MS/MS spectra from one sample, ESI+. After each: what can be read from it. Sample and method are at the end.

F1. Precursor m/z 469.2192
[177.0549,100] C10H9O3+, [145.0287,26] C9H5O2+, [307.1656,13] C16H23N2O4+, [131.1182,6] C6H15N2O+, [469.2156,5] precursor, [117.0335,3], [189.0102,2]
-> Ion C22H33N2O9+, likely [M+H]+ of C22H32N2O9; structure open. Likely class: Cinnamic acids and derivatives. Estimated probability 0.97. Retention 58 s.
Structure candidates for C22H32N2O9 [M+H]+, most likely first: COc1cc(C=CC(=O)NCCCCNC(C)=O)ccc1OC1OC(CO)C(O)C(O)C1O (in silico) (0.23); none of these (0.77)

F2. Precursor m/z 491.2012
[491.1998,100] precursor, [329.1473,93] C16H22N2NaO4+, [177.0550,33] C10H9O3+, [178.0579,25], [145.0285,12] C9H5O2+, [222.1129,10] C12H16NO3+, [70.0660,9] C4H8N+, [146.0323,9], [223.1157,7], [163.0396,5] C9H7O3+, [473.2487,5], [401.7054,4], [123.0442,4] C7H7O2+, [289.7881,4], [459.3718,4], [197.8643,4], [346.6520,4]
-> Ion C22H32N2NaO9+, likely [M+Na]+ of C22H32N2O9; structure open. This ion alone may not settle the call. Estimated probability 0.90. Retention 58 s.

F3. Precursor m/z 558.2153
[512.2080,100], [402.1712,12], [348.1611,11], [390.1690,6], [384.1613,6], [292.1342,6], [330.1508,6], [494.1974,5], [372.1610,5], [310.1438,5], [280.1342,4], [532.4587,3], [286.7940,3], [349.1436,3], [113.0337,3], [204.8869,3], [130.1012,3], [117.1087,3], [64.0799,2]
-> No annotation. Retention 62 s.

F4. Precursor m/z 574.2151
[161.0601,100] C10H9O2+, [162.0679,76] C10H10O2+•, [147.0446,28] C9H7O2+, [197.0451,27] C9H9O5+, [133.0651,21] C9H9O+, [119.0500,20] C8H7O+, [179.0710,20] C10H11O3+, [137.0599,20] C8H9O2+, [327.0865,18], [149.0604,17] C9H9O2+, [151.0754,16] C9H11O2+, [105.0706,13] C8H9+, [359.1130,12], [91.0546,8] C7H7+, [111.0446,6] C6H7O2+, [130.0417,5], [143.0612,5], [181.0506,4] C9H9O4+, [347.1165,4], [562.8122,4], [165.0557,4], [97.8597,4]
-> Ion C25H36NO14+, likely [M+NH4]+ of C25H32O14; structure open. Estimated probability 0.98. Retention 64 s.

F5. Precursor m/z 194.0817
[135.0443,100] C8H7O2+ loss of C2H5NO, [166.0867,80] C9H12NO2+ loss of CO, [87.0449,66] C4H7O2+, [108.0450,57] C6H6NO+ loss of C4H6O2, [136.0764,50] C8H10NO+ loss of C2H2O2, [58.0661,23] C3H8N+, [80.0502,16] C5H6N+, [105.0342,10] C7H5O+ loss of C3H7NO2, [194.0808,8] precursor, [164.0704,7] C9H10NO2+ loss of CH2O, [59.0502,6] C3H7O+, [148.0764,6] C9H10NO+ loss of CH2O2, [116.8846,5], [186.9521,5], [83.0935,5]
-> Ion formula C10H12NO3+; adduct and structure open. Estimated probability 0.99. Retention 65 s.
Structure candidates, most likely first: 4-[2-formyl-5-(hydroxymethyl)pyrrol-1-yl]butanoic acid, O=Cc1ccc(CO)n1CCCC(=O)O as [M+H-H2O]+ (0.49); CCC1C(=O)OCc2ccc(C=O)n21 as [M+H]+ (0.09); none of these (0.42)

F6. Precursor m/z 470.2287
[470.2288,100] precursor, [163.0389,17] C9H7O3+, [72.0816,15] C4H10N+, [453.2022,9] C25H29N2O6+ loss of NH3, [220.0967,8] C12H14NO3+, [70.0658,7] C4H8N+, [112.1124,6] C7H14N+, [218.0805,4], [283.0597,4] C16H11O5+, [84.0816,4] C5H10N+, [354.1336,4] C20H20NO5+, [452.2197,4] C25H30N3O5+ loss of H2O, [324.0860,4] C18H14NO5+, [222.1122,4] C12H16NO3+, [155.1176,3] C8H15N2O+, [232.0702,3] C8H12N2O6+•, [129.1390,3] C7H17N2+, [233.0751,2], [395.1599,2] C22H23N2O5+ loss of C3H9NO, [219.0898,2] C12H13NO3+•, [442.2345,2] C24H32N3O5+ loss of CO, [325.0699,2]
-> Ion C25H32N3O6+, likely [M+H]+ of C25H31N3O6; structure open. Estimated probability 0.94. Retention 66 s.

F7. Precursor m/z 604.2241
[209.0808,100] C11H13O4+, [191.0701,68] C11H11O3+, [192.0782,43] C11H12O3+•, [177.0545,36] C10H9O3+, [149.0596,32] C9H9O2+, [181.0855,18] C10H13O3+, [121.0650,18] C8H9O+, [197.0451,16] C9H9O5+, [179.0705,16] C10H11O3+, [180.0778,14] C10H12O3+•, [131.0490,13] C9H7O+, [167.0706,10] C9H11O3+, [93.0340,9] C6H5O+, [181.0495,9] C9H9O4+, [163.0754,9] C10H11O2+, [193.0865,9] C11H13O3+, [377.1228,7] C19H21O8+, [153.0913,7] C9H13O2+, [106.0419,7], [125.0598,6] C7H9O2+, [151.0751,6] C9H11O2+, [160.0519,6]
-> Ion C26H38NO15+, likely [M+NH4]+ of C26H34O15; structure open. Estimated probability 0.98. Retention 66 s.

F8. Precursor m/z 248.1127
[202.1072,100] C9H16NO4+ loss of CH2O2, [86.0970,66] C5H12N+, [184.0967,51] C9H14NO3+ loss of CH2O2 + H2O, [116.0345,50] C4H6NO3+, [69.0706,47] C5H9+, [134.0447,39] C4H8NO4+, [166.0862,36] C9H12NO2+ loss of CH6O4, [98.0240,23] C4H4NO2+, [110.0238,12] C5H4NO2+, [230.1026,9] C10H16NO5+ loss of H2O, [95.0859,7] C7H11+, [207.1382,6], [138.0911,6] C8H12NO+, [156.1018,5] C8H14NO2+ loss of C2H4O4, [147.1169,4], [212.0909,4], [248.1120,4] precursor, [124.0755,4], [128.0343,3], [89.0237,3], [119.0853,3], [124.0395,3]
-> Ion C10H18NO6+, likely [M+H]+ of C10H17NO6; structure open. Likely class: Carboxylic acids and derivatives. Estimated probability 1.00. Retention 70 s.
Structure candidates for C10H17NO6 [M+H]+, most likely first: CCC(C)C(NC(=O)C(O)CC(=O)O)C(=O)O (in silico) (0.16); CCC(C)C(NC(=O)CC(O)C(=O)O)C(=O)O (0.05); none of these (0.79)

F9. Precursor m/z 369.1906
[177.0546,100] C10H9O3+, [145.0284,50] C9H5O2+, [207.1382,20] C13H19O2+, [189.1271,20] C13H17O+, [149.0960,13] C10H13O+, [95.0859,8] C7H11+, [117.0339,6] C8H5O+, [151.1116,6] C10H15O+, [191.1429,4] C13H19O+, [161.1313,4], [85.0291,4] C4H5O2+, [369.1929,4] precursor, [163.1120,4], [83.0505,3], [91.9146,3], [137.0958,3], [98.0334,3], [74.9013,3]
-> Ion C19H29O7+, likely [M+H]+ of C19H28O7; structure open. Likely class: Cinnamic acids and derivatives. Estimated probability 0.95. Retention 70 s.

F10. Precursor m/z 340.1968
[143.1067,100] C8H15O2+, [125.0963,71] C8H13O+, [97.1018,45] C7H13+, [161.1174,17] C8H17O3+, [83.0862,14] C6H11+, [120.0811,10], [55.0551,9] C4H7+, [85.0291,7] C4H5O2+, [107.0859,5] C8H11+, [240.0649,5], [276.0869,5], [294.0972,4], [69.0344,4], [127.0388,4], [91.9624,4], [69.0439,3], [238.0823,3]
-> Ion C14H30NO8+, likely [M+NH4]+ of C14H26O8; structure open. Likely class: Fatty Acyls. Estimated probability 0.97. Retention 77 s.

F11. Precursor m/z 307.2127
[307.2124,100] precursor, [72.0816,21] C4H10N+, [234.1486,15] C14H20NO2+ loss of C2H7N3, [162.0912,10] C10H12NO+, [216.1375,10] C12H16N4+•, [233.1642,7] C14H21N2O+ loss of C2H6N2O, [258.1608,7] C15H20N3O+ loss of CH7NO, [129.1020,5] C6H13N2O+, [251.1750,5] C14H23N2O2+ loss of C2H4N2, [150.0910,5] C9H12NO+, [290.1861,4] C16H24N3O2+ loss of NH3, [70.0658,4] C4H8N+, [132.0810,3] C9H10N+, [120.0806,3] C8H10N+, [91.0547,3] C7H7+, [272.1777,3] C16H22N3O+ loss of H2O + NH3, [174.0916,3] C11H12NO+, [176.1066,3] C11H14NO+, [117.0700,3] C9H9+, [97.0760,3] C5H9N2+, [111.0919,3] C6H11N2+, [98.0604,2] C5H8NO+
-> C16H27N4O2+ fits the precursor and fragments; [M+H]+ of C16H26N4O2. Structure not assigned. Retention 78 s.

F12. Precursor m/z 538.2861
[227.1643,100] C13H23O3+, [191.1431,30] C13H19O+, [121.1016,30] C9H13+, [73.0291,27] C3H5O2+, [209.1532,26] C13H21O2+, [85.0292,26] C4H5O2+, [137.0602,20] C8H9O2+, [97.0291,19] C5H5O2+, [133.1012,14] C10H13+, [173.1326,13] C13H17+, [133.0498,12] C5H9O4+, [145.0494,11] C6H9O4+, [127.0389,10] C6H7O3+, [69.0341,10] C4H5O+, [115.0393,10] C5H7O3+, [175.0748,8] C11H11O2+, [538.2886,7] precursor, [311.1274,7], [147.1166,6] C11H15+, [359.2093,6], [389.2144,6], [151.1116,6] C10H15O+
-> Ion C24H44NO12+, likely [M+NH4]+ of C24H40O12; structure open. Estimated probability 0.96. Retention 86 s.

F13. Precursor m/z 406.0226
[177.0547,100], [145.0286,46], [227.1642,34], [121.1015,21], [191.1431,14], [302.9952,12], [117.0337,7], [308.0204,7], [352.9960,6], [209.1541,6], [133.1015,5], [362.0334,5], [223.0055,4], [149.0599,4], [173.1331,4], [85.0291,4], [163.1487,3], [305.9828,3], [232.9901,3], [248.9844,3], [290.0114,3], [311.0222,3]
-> Unknown. Retention 88 s.

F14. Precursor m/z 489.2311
[489.2305,100] precursor, [333.0792,74] C11H18NaO10+, [335.0953,34] C11H20NaO10+, [201.0367,4] C6H10NaO6+, [275.0741,3] C9H16NaO8+, [265.1110,2], [137.0597,2], [177.0551,2], [158.9960,2], [386.9391,2], [110.0708,2], [267.0893,2], [449.6761,2], [202.8474,2], [116.9859,2], [241.8635,2], [73.0937,2]
-> Ion C21H38NaO11+, likely [M+Na]+ of C21H38O11; structure open. Likely class: Fatty Acyls. Estimated probability 0.97. Retention 89 s.

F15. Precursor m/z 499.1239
[163.0390,100] C9H7O3+, [499.1236,12] precursor, [145.0284,11] C9H5O2+, [319.0813,11] C16H15O7+, [135.0441,8] C8H7O2+, [369.0974,3], [95.0496,2] C6H7O+
-> C25H24O12, seen as [M+H-H2O]+. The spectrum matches Isochlorogenic acid A, O=C(C=Cc1ccc(O)c(O)c1)OC1CC(O)(C(=O)O)CC(OC(=O)C=Cc2ccc(O)c(O)c2)C1O (MSI level 2). Ambiguous: Cynarin (O=C(C=Cc1ccc(O)c(O)c1)OC1CC(OC(=O)C=Cc2ccc(O)c(O)c2)(C(=O)O)CC(O)C1O) fits too. (Organic oxygen compounds > Organooxygen compounds). Retention 92 s.

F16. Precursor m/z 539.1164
[539.1156,100] precursor, [377.0839,47] C16H18NaO9+, [163.0385,25] C9H7O3+, [185.0206,12] C9H6NaO3+, [215.0524,10] C7H12NaO6+, [359.0743,6] C16H16NaO8+, [397.1455,5], [331.2387,5], [145.0291,5] C9H5O2+, [267.2497,5], [199.1174,4], [128.1462,4], [84.9535,4], [69.8919,3]
-> [M+Na]+ of C25H24O12: Isochlorogenic acid A, O=C(C=Cc1ccc(O)c(O)c1)OC1CC(O)(C(=O)O)CC(OC(=O)C=Cc2ccc(O)c(O)c2)C1O, or an isomer much like it. Likely class: Organooxygen compounds. Estimated probability 0.90. Retention 94 s.
Structure candidates for C25H24O12 [M+Na]+, most likely first: Isochlorogenic acid A, O=C(C=Cc1ccc(O)c(O)c1)OC1CC(O)(C(=O)O)CC(OC(=O)C=Cc2ccc(O)c(O)c2)C1O (0.36); 3,4-di-O-caffeoylquinic acid, O=C(C=Cc1ccc(O)c(O)c1)OC1CC(O)(C(=O)O)CC(O)C1OC(=O)C=Cc1ccc(O)c(O)c1 (0.10); Cynarin, O=C(C=Cc1ccc(O)c(O)c1)OC1CC(OC(=O)C=Cc2ccc(O)c(O)c2)(C(=O)O)CC(O)C1O (0.08); 1,4-Dicaffeoylquinic acid, O=C(C=Cc1ccc(O)c(O)c1)OC1C(O)CC(OC(=O)C=Cc2ccc(O)c(O)c2)(C(=O)O)CC1O (0.04); none of these (0.42)

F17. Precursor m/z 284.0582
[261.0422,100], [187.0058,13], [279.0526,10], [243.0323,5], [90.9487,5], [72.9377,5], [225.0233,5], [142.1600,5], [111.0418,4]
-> Unassigned. Retention 104 s.

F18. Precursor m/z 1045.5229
[85.0288,100] C4H5O2+, [429.2992,64] C27H41O4+, [129.0544,32] C6H9O3+, [883.4677,19] C45H71O17+, [591.3508,13], [83.0497,13] C5H7O+, [411.2855,12], [81.0704,12] C6H9+, [111.0442,11] C6H7O2+, [147.0647,10] C6H11O4+, [293.1220,8], [107.0856,7] C8H11+, [93.0703,7] C7H9+, [157.1008,6] C12H13+, [239.0903,6], [125.0959,5] C8H13O+, [109.0648,5] C7H9O+, [95.0857,5] C7H11+, [145.1006,5] C11H13+, [737.4020,5], [97.0285,5] C5H5O2+, [127.0387,5] C6H7O3+
-> Ion C51H81O22+, likely [M+H]+ of C51H80O22; structure open. Likely class: Steroids and steroid derivatives. Estimated probability 0.75. Retention 111 s.

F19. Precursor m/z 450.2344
[253.1428,100] C14H21O4+, [235.1325,84] C14H19O3+, [217.1223,63] C14H17O2+, [121.0647,34] C8H9O+, [147.1167,31] C11H15+, [271.1537,28], [93.0705,28] C7H9+, [189.1270,23] C13H17O+, [165.1272,22], [107.0858,20] C8H11+, [207.1380,19] C13H19O2+, [175.1114,17] C12H15O+, [199.1110,17], [81.0704,15] C6H9+, [193.1222,15], [171.1163,15] C13H15+, [97.0651,14] C6H9O+, [139.0751,13], [157.1009,13] C12H13+, [109.0651,13] C7H9O+, [99.0443,13], [105.0702,13] C8H9+
-> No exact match. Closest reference: Atractyloside A, CC(C)(OC1OC(CO)C(O)C(O)C1O)C1CCC(O)(CO)C2CC(=O)C(C)(O)C2C1 ([M+NH4]+ 466.2647), shifted by -16.0313 (-CH4). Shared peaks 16, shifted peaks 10. So [M+NH4]+ of C20H32O10. Treat the relationship as a lead only. Retention 114 s.

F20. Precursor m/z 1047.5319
[85.0291,100] C4H5O2+, [253.1951,32] C19H25+, [129.0547,29] C6H9O3+, [415.3196,25] C27H43O3+, [271.2054,24] C19H27O+, [1047.5383,17] precursor, [97.0290,13] C5H5O2+, [157.1013,12] C12H13+, [147.0651,11] C6H11O4+, [109.0655,10] C7H9O+, [147.1167,8] C11H15+, [115.0753,8] C6H11O2+, [885.4792,8], [397.3097,8] C27H41O2+, [159.1171,8] C12H15+, [127.0391,7] C6H7O3+, [145.0494,7] C6H9O4+, [81.0705,7] C6H9+, [121.1015,7] C9H13+, [111.0444,6] C6H7O2+, [723.4273,6], [109.1016,5] C8H13+
-> Ion formula C51H83O22+; adduct and structure open. Likely class: Steroids and steroid derivatives. Estimated probability 1.00. Retention 129 s.

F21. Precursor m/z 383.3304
[383.3305,100] precursor, [81.0706,64] C6H9+, [99.0810,55] C6H11O+, [365.3200,37] C27H41+ loss of H2O, [133.1014,36] C10H13+, [109.1015,31] C8H13+, [95.0861,30] C7H11+, [145.1016,28] C11H13+, [159.1166,26] C12H15+, [157.1013,24] C12H13+, [107.0861,23] C8H11+, [121.1012,22] C9H13+, [147.1171,19] C11H15+, [135.1167,18] C10H15+, [69.0706,18] C5H9+, [123.1170,15] C9H15+, [255.2103,14] C19H27+, [93.0704,14] C7H9+, [161.1324,13] C12H17+, [119.0859,13] C9H11+, [151.1118,13] C10H15O+, [105.0701,13] C8H9+
-> Ion formula C27H43O+; adduct and structure open. Likely class: Steroids and steroid derivatives. Estimated probability 1.00. Retention 132 s.
Structure candidates, most likely first: CC(C)CCC(O)C(C)C1=CCC2C3CC=C4CC(O)CCC4(C)C3CCC12C as [M+H-H2O]+ (0.13); 20,22-dihydroxycholesterol, CC(C)CCC(O)C(C)(O)C1CCC2C3CC=C4CC(O)CCC4(C)C3CCC21C as [M+H-2H2O]+ (0.07); none of these (0.80)

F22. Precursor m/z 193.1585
[135.1169,100] C10H15+ loss of C3H6O, [193.1587,53] precursor, [119.0858,49] C9H11+ loss of C4H10O, [109.1015,45] C8H13+ loss of C5H8O, [175.1483,40] C13H19+ loss of H2O, [107.9603,37], [95.0860,30] C7H11+ loss of C6H10O, [107.0859,28] C8H11+ loss of C5H10O, [133.1014,24] C10H13+ loss of C3H8O, [123.0806,20] C8H11O+ loss of C5H10, [137.0963,19] C9H13O+ loss of C4H8, [121.1014,17] C9H13+ loss of C4H8O, [105.0702,16] C8H9+ loss of C5H12O, [149.1324,13] C11H17+ loss of C2H4O, [169.9604,12], [81.0705,11] C6H9+, [69.0708,9] C5H9+, [93.0704,9] C7H9+, [161.0603,8], [83.0498,7] C5H7O+, [109.0652,7] C7H9O+ loss of C6H12, [133.0649,7]
-> Ion formula C13H21O+; adduct and structure open. Estimated probability 1.00. Retention 133 s.

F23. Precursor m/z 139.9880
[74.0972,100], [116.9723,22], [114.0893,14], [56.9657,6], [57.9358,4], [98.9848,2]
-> Not annotated. Retention 159 s.

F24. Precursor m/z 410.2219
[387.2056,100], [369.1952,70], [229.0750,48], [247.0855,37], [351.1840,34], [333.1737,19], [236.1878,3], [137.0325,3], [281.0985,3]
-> Unknown. Retention 165 s.

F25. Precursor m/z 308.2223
[164.1071,100] C10H14NO+, [290.2118,78] C18H28NO2+ loss of H2O, [308.2218,35] precursor, [192.1384,27] C12H18NO+, [220.9070,22], [71.0863,20] C5H11+, [125.0964,17] C8H13O+, [151.0967,16], [85.1019,15] C6H13+, [55.0551,12] C4H7+, [89.0604,12], [107.0860,12] C8H11+, [291.2524,11], [238.9170,11], [97.1019,10] C7H13+, [138.1274,10] C9H16N+, [57.0708,9] C4H9+, [189.1128,9], [79.0550,8] C6H7+, [210.9216,8], [83.0864,8] C6H11+, [67.0553,8] C5H7+
-> Ion formula C18H30NO3+; adduct and structure open. Estimated probability 1.00. Retention 255 s.

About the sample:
Organism or sample type: Solanum tuberosum
Acquired on: Orbitrap
Material: tuber skin (periderm)
Extract: methanol with 1% acetic acid
Tags: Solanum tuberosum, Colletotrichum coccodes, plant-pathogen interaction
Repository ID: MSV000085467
